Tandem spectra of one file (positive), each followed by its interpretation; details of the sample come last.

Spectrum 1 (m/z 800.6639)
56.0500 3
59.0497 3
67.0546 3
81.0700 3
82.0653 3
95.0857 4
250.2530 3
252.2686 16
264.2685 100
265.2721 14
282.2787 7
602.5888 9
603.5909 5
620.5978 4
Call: Likely formula C46H89NO9 ([M+H]+, ion C46H90NO9+). Eluted at 352 s.
Assigned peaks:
  620.5978 C40H78NO3+
  602.5888 C40H76NO2+
  282.2787 C18H36NO+
  264.2685 C18H34N+
  252.2686 C17H34N+

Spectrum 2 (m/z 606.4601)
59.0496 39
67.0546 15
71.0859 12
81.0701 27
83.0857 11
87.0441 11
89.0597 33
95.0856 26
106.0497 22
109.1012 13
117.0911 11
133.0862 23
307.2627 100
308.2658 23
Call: The ion is C32H64NO9+. Class: Fatty Acyls. Eluted at 305 s.
Assigned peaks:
  307.2627 C20H35O2+
  117.0911 C6H13O2+
  109.1012 C8H13+
  95.0856 C7H11+
  87.0441 C4H7O2+
  83.0857 C6H11+
  81.0701 C6H9+
  71.0859 C5H11+
  67.0546 C5H7+
  59.0496 C3H7O+

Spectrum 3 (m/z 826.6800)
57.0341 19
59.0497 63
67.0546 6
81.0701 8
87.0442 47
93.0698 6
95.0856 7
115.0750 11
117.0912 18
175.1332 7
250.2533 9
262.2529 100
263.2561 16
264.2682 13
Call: Likely formula C48H91NO9 ([M+H]+, ion C48H92NO9+). Class: Sphingolipids. Eluted at 372 s.
Assigned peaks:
  264.2682 C18H34N+
  262.2529 C18H32N+
  250.2533 C17H32N+
  175.1332 C9H19O3+
  117.0912 C6H13O2+
  115.0750 C6H11O2+
  95.0856 C7H11+
  93.0698 C7H9+
  87.0442 C4H7O2+
  81.0701 C6H9+
  67.0546 C5H7+
  59.0497 C3H7O+
  57.0341 C3H5O+

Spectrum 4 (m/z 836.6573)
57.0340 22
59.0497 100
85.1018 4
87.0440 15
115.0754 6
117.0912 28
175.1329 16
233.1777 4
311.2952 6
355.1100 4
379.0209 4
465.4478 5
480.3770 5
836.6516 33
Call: [M+Na]+ of HexCer 41:1;O3, C47H91NO9. Another ion of the same compound would help confirm this. Eluted at 394 s.
Assigned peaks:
  836.6516 C47H91NNaO9+ (precursor)
  311.2952 C20H39O2+
  175.1329 C9H19O3+
  117.0912 C6H13O2+
  115.0754 C6H11O2+
  87.0440 C4H7O2+
  85.1018 C6H13+
  59.0497 C3H7O+
  57.0340 C3H5O+

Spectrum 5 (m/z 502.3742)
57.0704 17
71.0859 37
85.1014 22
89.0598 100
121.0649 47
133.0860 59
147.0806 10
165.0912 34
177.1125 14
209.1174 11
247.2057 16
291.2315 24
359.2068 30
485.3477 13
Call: The ion is C27H52NO7+. Class: Benzene and substituted derivatives. Eluted at 271 s.
Assigned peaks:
  485.3477 C27H49O7+ (loss of NH3)
  359.2068 C18H31O7+
  247.2057 C17H27O+
  209.1174 C12H17O3+
  165.0912 C10H13O2+
  147.0806 C10H11O+
  121.0649 C8H9O+
  85.1014 C6H13+
  71.0859 C5H11+
  57.0704 C4H9+

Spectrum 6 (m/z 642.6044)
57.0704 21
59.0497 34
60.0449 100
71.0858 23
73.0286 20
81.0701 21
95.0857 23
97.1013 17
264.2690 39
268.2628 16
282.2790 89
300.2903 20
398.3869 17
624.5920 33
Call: The ion is C39H80NO5+. Class: Sphingolipids. Eluted at 371 s.
Assigned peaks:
  624.5920 C39H78NO4+ (loss of H2O)
  300.2903 C18H38NO2+
  282.2790 C18H36NO+
  268.2628 C17H34NO+
  264.2690 C18H34N+
  97.1013 C7H13+
  95.0857 C7H11+
  81.0701 C6H9+
  73.0286 C3H5O2+
  71.0858 C5H11+
  60.0449 C2H6NO+
  59.0497 C3H7O+
  57.0704 C4H9+

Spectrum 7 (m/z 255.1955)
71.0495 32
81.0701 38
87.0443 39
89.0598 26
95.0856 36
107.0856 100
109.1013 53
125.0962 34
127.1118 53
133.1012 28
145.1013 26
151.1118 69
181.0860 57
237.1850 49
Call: Likely formula C15H26O3 ([M+H]+, ion C15H27O3+). Eluted at 212 s.
Assigned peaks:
  237.1850 C15H25O2+ (loss of H2O)
  151.1118 C10H15O+
  133.1012 C10H13+
  127.1118 C8H15O+
  125.0962 C8H13O+
  109.1013 C8H13+
  107.0856 C8H11+
  95.0856 C7H11+
  87.0443 C4H7O2+
  81.0701 C6H9+
  71.0495 C4H7O+

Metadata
Source: Homo sapiens
MS platform: Q Exactive
Study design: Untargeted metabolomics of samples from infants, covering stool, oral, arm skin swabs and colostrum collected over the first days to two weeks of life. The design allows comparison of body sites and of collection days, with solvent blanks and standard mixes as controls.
Time: day 4
Extract: ethanol-water (9:1)
Method: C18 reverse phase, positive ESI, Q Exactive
Material: feces
